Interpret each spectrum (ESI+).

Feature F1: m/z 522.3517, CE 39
> mz:104.1061; relInt:85.94; ann:C5H14NO+
> mz:105.1089; relInt:4.45
> mz:124.9981; relInt:21.86; ann:C2H6O4P+
> mz:166.0600; relInt:5.84
> mz:184.0725; relInt:100.00; ann:C5H15NO4P+
> mz:185.0751; relInt:5.03
Assignment: LPC 18:1, C26H52NO7P, [M+H]+; lysophosphatidylcholine by its class-specific fragments. Double-bond position and branching are not determined. Retention time: 4.7 min.

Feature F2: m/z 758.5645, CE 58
> mz:104.1047; relInt:5.31
> mz:113.1070; relInt:3.82
> mz:124.9983; relInt:13.65; ann:C2H6O4P+
> mz:184.0716; relInt:100.00; ann:C5H15NO4P+
Assignment: Level 3: PC 34:2 | C42H80NO8P | [M+H]+. Retention time: 4.7 min.

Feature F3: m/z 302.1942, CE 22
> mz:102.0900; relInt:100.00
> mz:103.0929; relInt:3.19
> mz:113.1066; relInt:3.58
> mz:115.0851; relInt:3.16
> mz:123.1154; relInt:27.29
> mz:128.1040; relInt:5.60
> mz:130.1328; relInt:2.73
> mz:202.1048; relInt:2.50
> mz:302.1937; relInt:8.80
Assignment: Unassigned. Retention time: 4.8 min.

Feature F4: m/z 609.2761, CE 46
> mz:104.1062; relInt:6.50; ann:C5H14NO+
> mz:113.1067; relInt:5.19; ann:C6H13N2+
> mz:115.0860; relInt:4.73; ann:C5H11N2O+
> mz:127.0845; relInt:4.66
> mz:143.0787; relInt:8.54
> mz:148.0749; relInt:3.74
> mz:159.0653; relInt:5.63
> mz:160.0722; relInt:3.76
> mz:167.0682; relInt:7.12; ann:C9H11O3+
> mz:174.0897; relInt:67.87; ann:C11H12NO+
> mz:186.0857; relInt:4.68
> mz:192.0996; relInt:4.82; ann:C11H14NO2+
> mz:195.0639; relInt:100.00; ann:C10H11O4+
> mz:236.1252; relInt:11.90; ann:C13H18NO3+
> mz:238.1053; relInt:5.93; ann:C12H16NO4+
> mz:307.1649; relInt:5.45
> mz:365.1804; relInt:6.19
> mz:397.2075; relInt:6.40
Assignment: Reserpine, COC(=O)C1C2CC3c4[nH]c5cc(OC)ccc5c4CCN3CC2CC(OC(=O)c2cc(OC)c(OC)c(OC)c2)C1OC or a close isomer (C33H40N2O9, [M+H]+). Likely class: Corynanthean-type alkaloids. (p = 0.95). Retention time: 4.8 min.
Candidates for C33H40N2O9 [M+H]+, with the chance of each: Reserpine, COC(=O)C1C2CC3c4[nH]c5cc(OC)ccc5c4CCN3CC2CC(OC(=O)c2cc(OC)c(OC)c(OC)c2)C1OC 0.44; Methoserpidine, COC(=O)C1C2CC3c4[nH]c5ccc(OC)cc5c4CCN3CC2CC(OC(=O)c2cc(OC)c(OC)c(OC)c2)C1OC 0.09; something else 0.47

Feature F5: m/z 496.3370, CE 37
> mz:104.1061; relInt:61.38; ann:C5H14NO+
> mz:124.9987; relInt:10.57; ann:C2H6O4P+
> mz:166.0605; relInt:5.30; ann:C5H13NO3P+
> mz:184.0721; relInt:100.00; ann:C5H15NO4P+
> mz:184.1215; relInt:2.86
> mz:184.1442; relInt:2.28
> mz:185.0762; relInt:3.89
> mz:313.2704; relInt:2.35
Assignment: Level 3: LPC 16:0 | C24H50NO7P | [M+H]+. Retention time: 4.8 min.

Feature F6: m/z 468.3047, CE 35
> mz:100.0753; relInt:4.41; ann:C5H10NO+
> mz:104.1059; relInt:67.43; ann:C5H14NO+
> mz:112.0977; relInt:4.10
> mz:113.1046; relInt:4.31
> mz:115.0833; relInt:7.20
> mz:116.0854; relInt:4.05
> mz:124.9976; relInt:16.19
> mz:141.0995; relInt:3.68
> mz:143.0780; relInt:7.21
> mz:166.0606; relInt:3.64
> mz:169.0936; relInt:7.09
> mz:173.0418; relInt:4.19
> mz:184.0717; relInt:100.00; ann:C5H15NO4P+
> mz:185.0713; relInt:7.35
> mz:212.1600; relInt:4.55
> mz:238.1046; relInt:8.75; ann:C12H16NO4+
> mz:285.2381; relInt:9.23
> mz:321.1496; relInt:4.48
Assignment: Level 3: LPC 14:0 | C22H46NO7P | [M+H]+. Retention time: 4.9 min.

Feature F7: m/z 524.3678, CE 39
> mz:104.1060; relInt:84.13; ann:C5H14NO+
> mz:105.1087; relInt:2.34
> mz:124.9991; relInt:19.65; ann:C2H6O4P+
> mz:153.0994; relInt:2.17
> mz:166.0600; relInt:8.33
> mz:184.0719; relInt:100.00; ann:C5H15NO4P+
> mz:185.0751; relInt:2.56
Assignment: [M+H]+ of LPC 18:0, C26H54NO7P (rule-based lipid annotation). Retention time: 4.9 min.

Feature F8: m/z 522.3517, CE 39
> mz:104.1056; relInt:66.21; ann:C5H14NO+
> mz:105.1095; relInt:3.60
> mz:124.9986; relInt:17.92; ann:C2H6O4P+
> mz:166.0608; relInt:3.85
> mz:184.0716; relInt:100.00; ann:C5H15NO4P+
Assignment: Level 3: LPC 18:1 | C26H52NO7P | [M+H]+. Retention time: 4.9 min.

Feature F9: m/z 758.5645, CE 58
> mz:112.8984; relInt:2.85
> mz:124.9998; relInt:14.87
> mz:130.0860; relInt:2.35
> mz:143.0785; relInt:3.16
> mz:151.0823; relInt:2.73
> mz:157.0727; relInt:2.18
> mz:166.0586; relInt:3.45
> mz:184.0477; relInt:2.42
> mz:184.0717; relInt:100.00; ann:C5H15NO4P+
> mz:321.1463; relInt:2.67
Assignment: Fragments are those of a phosphatidylcholine. Mass fits PC 34:2, C42H80NO8P, as [M+H]+. Retention time: 4.9 min.

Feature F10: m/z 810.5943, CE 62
> mz:115.0849; relInt:2.76
> mz:124.9984; relInt:24.90; ann:C2H6O4P+
> mz:127.0006; relInt:2.10
> mz:184.0717; relInt:100.00; ann:C5H15NO4P+
> mz:185.0760; relInt:4.60
> mz:255.1948; relInt:3.06
> mz:281.1505; relInt:2.49
Assignment: Lipid: PC 38:4 (C46H84NO8P, [M+H]+). Retention time: 4.9 min.

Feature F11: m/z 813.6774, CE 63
> mz:104.1051; relInt:3.24
> mz:124.9983; relInt:16.44; ann:C2H6O4P+
> mz:166.0615; relInt:2.78
> mz:184.0712; relInt:100.00; ann:C5H15NO4P+
> mz:185.0771; relInt:3.73
Assignment: sphingomyelin; SM 42:2;O2; C47H93N2O6P; [M+H]+. Retention time: 4.9 min.

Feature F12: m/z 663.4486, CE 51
> mz:111.0899; relInt:13.88
> mz:113.1038; relInt:21.96
> mz:115.0836; relInt:13.95
> mz:127.0855; relInt:26.71
> mz:130.1337; relInt:14.39
> mz:136.0587; relInt:33.28
> mz:141.0988; relInt:12.96
> mz:155.0797; relInt:12.03
> mz:227.1248; relInt:12.09
> mz:251.0441; relInt:15.25; ann:C12H12O4P+
> mz:266.1027; relInt:27.78
> mz:327.0761; relInt:42.60; ann:C18H16O4P+
> mz:383.1379; relInt:100.00; ann:C22H24O4P+
> mz:392.1770; relInt:10.68
> mz:439.1987; relInt:90.87; ann:C26H32O4P+
> mz:466.3339; relInt:11.68
> mz:495.2610; relInt:81.30; ann:C30H40O4P+
> mz:563.3106; relInt:10.87
Assignment: The ion is C42H64O4P+. Likely class: Organic phosphoric acids and derivatives. (p = 0.95). Retention time: 4.9 min.

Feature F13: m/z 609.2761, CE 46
> mz:113.1065; relInt:5.16
> mz:139.0740; relInt:6.38
> mz:144.0796; relInt:5.01
> mz:148.0746; relInt:6.54; ann:C9H10NO+
> mz:152.0469; relInt:6.25
> mz:155.0766; relInt:5.29
> mz:174.0895; relInt:92.77; ann:C11H12NO+
> mz:184.0742; relInt:5.97
> mz:188.1065; relInt:5.94
> mz:192.0992; relInt:13.53
> mz:195.0636; relInt:100.00; ann:C10H11O4+
> mz:224.1047; relInt:8.47
> mz:224.1275; relInt:5.62
> mz:236.1259; relInt:11.77; ann:C13H18NO3+
> mz:365.1828; relInt:19.49; ann:C22H25N2O3+
> mz:368.1815; relInt:5.74
> mz:397.2076; relInt:12.50
> mz:448.1900; relInt:10.24
Assignment: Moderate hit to Reserpine, COC(=O)C1C2CC3c4[nH]c5cc(OC)ccc5c4CCN3CC2CC(OC(=O)c2cc(OC)c(OC)c(OC)c2)C1OC; C33H40N2O9 as [M+H]+. The formula is firmer than the structure. Belongs to Alkaloids and derivatives / Yohimbine alkaloids. Retention time: 5.0 min.

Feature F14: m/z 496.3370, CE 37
> mz:104.1058; relInt:72.02; ann:C5H14NO+
> mz:105.1104; relInt:3.87
> mz:124.9984; relInt:16.02; ann:C2H6O4P+
> mz:166.0626; relInt:3.20
> mz:184.0719; relInt:100.00; ann:C5H15NO4P+
> mz:185.0754; relInt:4.74
Assignment: Lipid: LPC 16:0 (C24H50NO7P, [M+H]+). Retention time: 5.0 min.

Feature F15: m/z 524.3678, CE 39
> mz:104.1057; relInt:77.49; ann:C5H14NO+
> mz:105.1089; relInt:4.39
> mz:113.1051; relInt:2.26
> mz:124.9978; relInt:16.14; ann:C2H6O4P+
> mz:129.1003; relInt:2.37
> mz:141.0989; relInt:2.47
> mz:166.0602; relInt:6.08
> mz:184.0715; relInt:100.00; ann:C5H15NO4P+
> mz:185.0750; relInt:4.05
> mz:341.3008; relInt:3.70
Assignment: Level 3: LPC 18:0 | C26H54NO7P | [M+H]+. Retention time: 5.1 min.

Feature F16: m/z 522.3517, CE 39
> mz:104.1059; relInt:56.88; ann:C5H14NO+
> mz:106.0837; relInt:2.28
> mz:113.1069; relInt:2.87
> mz:115.0849; relInt:2.94
> mz:124.9983; relInt:28.17; ann:C2H6O4P+
> mz:143.0770; relInt:2.41
> mz:166.0596; relInt:7.26
> mz:184.0714; relInt:100.00; ann:C5H15NO4P+
> mz:185.0741; relInt:5.99
Assignment: Level 3: LPC 18:1 | C26H52NO7P | [M+H]+. Retention time: 5.1 min.

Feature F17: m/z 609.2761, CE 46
> mz:112.0953; relInt:4.87
> mz:115.0523; relInt:6.63
> mz:126.0760; relInt:5.99
> mz:160.0730; relInt:7.25
> mz:167.0693; relInt:8.48; ann:C9H11O3+
> mz:167.1280; relInt:4.42
> mz:169.0930; relInt:6.65
> mz:174.0896; relInt:66.75; ann:C11H12NO+
> mz:190.0474; relInt:4.76
> mz:192.0984; relInt:4.64
> mz:195.0635; relInt:100.00; ann:C10H11O4+
> mz:199.0793; relInt:4.47
> mz:224.1270; relInt:4.90; ann:C12H18NO3+
> mz:322.1393; relInt:6.63
> mz:336.1572; relInt:7.03; ann:C21H22NO3+
> mz:365.1845; relInt:5.78
> mz:397.2037; relInt:4.38
> mz:448.1928; relInt:6.87
Assignment: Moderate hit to Reserpine, COC(=O)C1C2CC3c4[nH]c5cc(OC)ccc5c4CCN3CC2CC(OC(=O)c2cc(OC)c(OC)c(OC)c2)C1OC; C33H40N2O9 as [M+H]+. The formula is firmer than the structure. Compound class: Yohimbine alkaloids. Retention time: 5.1 min.

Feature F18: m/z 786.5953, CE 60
> mz:104.1060; relInt:3.56
> mz:124.9980; relInt:21.62; ann:C2H6O4P+
> mz:184.0714; relInt:100.00; ann:C5H15NO4P+
> mz:185.0754; relInt:4.32
> mz:186.0762; relInt:2.20
Assignment: Lipid: PC 36:2 (C44H84NO8P, [M+H]+). Retention time: 5.2 min.

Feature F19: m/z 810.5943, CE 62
> mz:100.0752; relInt:2.53
> mz:104.1074; relInt:3.48
> mz:113.1062; relInt:3.33
> mz:114.0892; relInt:3.62
> mz:115.0756; relInt:2.68
> mz:124.9978; relInt:15.28
> mz:141.1025; relInt:2.68
> mz:173.1474; relInt:2.18
> mz:184.0716; relInt:100.00; ann:C5H15NO4P+
> mz:238.1956; relInt:2.98
Assignment: Level 3: PC 38:4 | C46H84NO8P | [M+H]+. Sum composition; the individual chains are not resolved. Retention time: 5.2 min.

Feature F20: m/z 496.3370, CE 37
> mz:104.1054; relInt:66.75; ann:C5H14NO+
> mz:113.1065; relInt:4.19
> mz:124.9973; relInt:12.82
> mz:130.1328; relInt:2.50
> mz:143.0787; relInt:5.50
> mz:155.0805; relInt:3.63
> mz:166.0604; relInt:5.46; ann:C5H13NO3P+
> mz:184.0717; relInt:100.00; ann:C5H15NO4P+
> mz:184.1435; relInt:2.06
> mz:185.0720; relInt:4.33
> mz:359.1698; relInt:2.22
Assignment: Level 3: LPC 16:0 | C24H50NO7P | [M+H]+. Retention time: 5.2 min.

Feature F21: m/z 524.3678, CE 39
> mz:100.0743; relInt:3.83
> mz:104.1060; relInt:55.76; ann:C5H14NO+
> mz:113.1066; relInt:10.66
> mz:115.0856; relInt:3.68
> mz:124.9976; relInt:15.05
> mz:141.0993; relInt:6.69
> mz:143.0781; relInt:3.34
> mz:154.1320; relInt:3.87
> mz:155.0799; relInt:3.72
> mz:161.1189; relInt:3.07
> mz:166.0618; relInt:5.34; ann:C5H13NO3P+
> mz:169.0940; relInt:6.52
> mz:171.1131; relInt:3.34
> mz:184.0718; relInt:100.00; ann:C5H15NO4P+
> mz:184.1440; relInt:4.07
> mz:185.0731; relInt:4.93
> mz:258.1083; relInt:3.30
> mz:266.1039; relInt:5.05
Assignment: lysophosphatidylcholine; LPC 18:0; C26H54NO7P; [M+H]+. Retention time: 5.3 min.

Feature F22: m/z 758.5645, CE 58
> mz:104.1042; relInt:6.88
> mz:109.0982; relInt:2.51
> mz:124.9983; relInt:10.80; ann:C2H6O4P+
> mz:141.0945; relInt:2.44
> mz:143.0799; relInt:2.70
> mz:153.0999; relInt:2.69
> mz:158.1250; relInt:2.57
> mz:160.1077; relInt:3.59
> mz:184.0711; relInt:100.00; ann:C5H15NO4P+
> mz:198.1201; relInt:2.69
> mz:212.1342; relInt:2.30
> mz:224.0186; relInt:2.09
> mz:238.1629; relInt:2.20
> mz:256.1702; relInt:3.03
> mz:295.1214; relInt:2.43
> mz:323.2154; relInt:2.28
> mz:353.1885; relInt:2.11
> mz:366.2533; relInt:2.89
Assignment: Lipid: PC 34:2 (C42H80NO8P, [M+H]+). Retention time: 5.3 min.

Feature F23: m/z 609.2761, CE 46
> mz:113.1074; relInt:14.40
> mz:143.0818; relInt:6.67
> mz:148.0741; relInt:6.40; ann:C9H10NO+
> mz:159.0663; relInt:6.45
> mz:162.0880; relInt:3.53
> mz:167.0678; relInt:9.51
> mz:174.0895; relInt:64.06; ann:C11H12NO+
> mz:182.9563; relInt:4.24
> mz:187.0964; relInt:5.11
> mz:192.0988; relInt:10.71
> mz:195.0638; relInt:100.00; ann:C10H11O4+
> mz:227.1172; relInt:4.50
> mz:236.1257; relInt:8.75; ann:C13H18NO3+
> mz:321.1523; relInt:3.53
> mz:336.1594; relInt:6.44
> mz:365.1806; relInt:4.12
> mz:397.2108; relInt:5.35
> mz:448.1894; relInt:3.96
Assignment: Reserpine, COC(=O)C1C2CC3c4[nH]c5cc(OC)ccc5c4CCN3CC2CC(OC(=O)c2cc(OC)c(OC)c(OC)c2)C1OC or a close isomer (C33H40N2O9, [M+H]+). Likely class: Corynanthean-type alkaloids. (p = 0.96). Retention time: 5.3 min.
Candidates for C33H40N2O9 [M+H]+, with the chance of each: Reserpine, COC(=O)C1C2CC3c4[nH]c5cc(OC)ccc5c4CCN3CC2CC(OC(=O)c2cc(OC)c(OC)c(OC)c2)C1OC 0.44; Methoserpidine, COC(=O)C1C2CC3c4[nH]c5ccc(OC)cc5c4CCN3CC2CC(OC(=O)c2cc(OC)c(OC)c(OC)c2)C1OC 0.09; something else 0.47

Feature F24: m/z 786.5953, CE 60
> mz:104.1071; relInt:2.42
> mz:124.9982; relInt:19.89; ann:C2H6O4P+
> mz:184.0714; relInt:100.00; ann:C5H15NO4P+
> mz:185.0748; relInt:4.85
Assignment: PC 36:2, C44H84NO8P, [M+H]+; phosphatidylcholine by its class-specific fragments. Retention time: 5.4 min.

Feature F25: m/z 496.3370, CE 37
> mz:104.1055; relInt:55.08; ann:C5H14NO+
> mz:105.1088; relInt:4.41
> mz:112.0969; relInt:3.44
> mz:113.1066; relInt:7.93
> mz:115.0847; relInt:3.17
> mz:124.9981; relInt:20.31; ann:C2H6O4P+
> mz:126.0791; relInt:2.82
> mz:127.0847; relInt:2.96
> mz:141.1004; relInt:5.50
> mz:143.0791; relInt:6.25
> mz:166.0620; relInt:5.85; ann:C5H13NO3P+
> mz:169.0932; relInt:5.68
> mz:184.0713; relInt:100.00; ann:C5H15NO4P+
> mz:185.0726; relInt:2.96
> mz:212.1366; relInt:3.38
> mz:238.1059; relInt:2.87
> mz:266.1031; relInt:3.78
> mz:309.1405; relInt:2.89
Assignment: Level 3: LPC 16:0 | C24H50NO7P | [M+H]+. Retention time: 5.4 min.

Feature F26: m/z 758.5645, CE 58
> mz:104.1043; relInt:3.06
> mz:113.1046; relInt:5.73
> mz:115.0857; relInt:3.43
> mz:124.9995; relInt:10.80; ann:C2H6O4P+
> mz:129.1028; relInt:3.38
> mz:130.1337; relInt:2.30
> mz:139.0965; relInt:2.85
> mz:142.1051; relInt:2.53
> mz:143.0796; relInt:3.97
> mz:166.0584; relInt:2.33
> mz:184.0712; relInt:100.00; ann:C5H15NO4P+
> mz:218.0951; relInt:2.38
> mz:313.1149; relInt:2.07
Assignment: PC 34:2, C42H80NO8P, [M+H]+; phosphatidylcholine by its class-specific fragments. Retention time: 5.4 min.

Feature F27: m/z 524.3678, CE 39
> mz:104.1055; relInt:55.08; ann:C5H14NO+
> mz:105.1091; relInt:4.66
> mz:111.0895; relInt:4.34
> mz:113.1074; relInt:5.65
> mz:115.0862; relInt:5.58
> mz:124.9987; relInt:13.38; ann:C2H6O4P+
> mz:127.0835; relInt:2.74
> mz:130.1337; relInt:2.75
> mz:143.0797; relInt:6.22
> mz:156.1453; relInt:2.95
> mz:166.0602; relInt:3.82
> mz:169.0948; relInt:3.24
> mz:170.1293; relInt:3.07
> mz:184.0719; relInt:100.00; ann:C5H15NO4P+
> mz:185.0741; relInt:4.19
> mz:198.1225; relInt:3.94
> mz:202.0871; relInt:2.58
> mz:238.1048; relInt:2.56
Assignment: [M+H]+ of LPC 18:0, C26H54NO7P (rule-based lipid annotation). Branching and the place of the chain on the backbone are not determined. Retention time: 5.4 min.

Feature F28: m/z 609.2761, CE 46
> mz:113.1079; relInt:9.20
> mz:125.0940; relInt:4.25
> mz:141.0999; relInt:4.19
> mz:143.0813; relInt:6.77
> mz:144.0840; relInt:4.50
> mz:148.0738; relInt:6.17; ann:C9H10NO+
> mz:155.0791; relInt:6.54
> mz:160.0732; relInt:6.48
> mz:167.0702; relInt:9.27
> mz:174.0900; relInt:67.38; ann:C11H12NO+
> mz:192.0983; relInt:7.25
> mz:193.1037; relInt:4.67
> mz:195.0631; relInt:100.00; ann:C10H11O4+
> mz:216.0838; relInt:4.46
> mz:277.1384; relInt:4.36
> mz:336.1531; relInt:4.95
> mz:365.1783; relInt:5.65; ann:C16H29O9+
> mz:397.2103; relInt:7.89
Assignment: Reserpine, COC(=O)C1C2CC3c4[nH]c5cc(OC)ccc5c4CCN3CC2CC(OC(=O)c2cc(OC)c(OC)c(OC)c2)C1OC or a close isomer (C33H40N2O9, [M+H]+). Likely class: Corynanthean-type alkaloids. (p = 0.94). Retention time: 5.5 min.
Candidates for C33H40N2O9 [M+H]+, with the chance of each: Reserpine, COC(=O)C1C2CC3c4[nH]c5cc(OC)ccc5c4CCN3CC2CC(OC(=O)c2cc(OC)c(OC)c(OC)c2)C1OC 0.44; Methoserpidine, COC(=O)C1C2CC3c4[nH]c5ccc(OC)cc5c4CCN3CC2CC(OC(=O)c2cc(OC)c(OC)c(OC)c2)C1OC 0.09; something else 0.47

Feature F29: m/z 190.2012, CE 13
> mz:104.1178; relInt:100.00; ann:C4H14N3+ loss of C4H10N2
> mz:111.0897; relInt:2.94
> mz:113.0844; relInt:3.34
> mz:113.1069; relInt:35.82
> mz:114.1087; relInt:14.60
> mz:115.0558; relInt:3.41
> mz:121.0729; relInt:2.75
> mz:130.1321; relInt:70.65; ann:C6H16N3+ loss of C2H8N2
> mz:131.1304; relInt:5.81
> mz:134.1007; relInt:4.60
> mz:140.1176; relInt:4.91
> mz:149.0221; relInt:9.89
> mz:156.1474; relInt:7.59
> mz:170.1491; relInt:6.18
> mz:171.1579; relInt:11.33
> mz:173.1745; relInt:11.88; ann:C8H21N4+ loss of NH3
> mz:190.2020; relInt:50.00; ann:precursor
Assignment: The ion is C8H24N5+. Likely class: Organonitrogen compounds. (p = 1.00). Retention time: 5.9 min.

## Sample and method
Sample origin: Homo sapiens
Mass spectrometer: Agilent 6550 QTOF
Material: follicular fluid
Method: HILIC positive mode
This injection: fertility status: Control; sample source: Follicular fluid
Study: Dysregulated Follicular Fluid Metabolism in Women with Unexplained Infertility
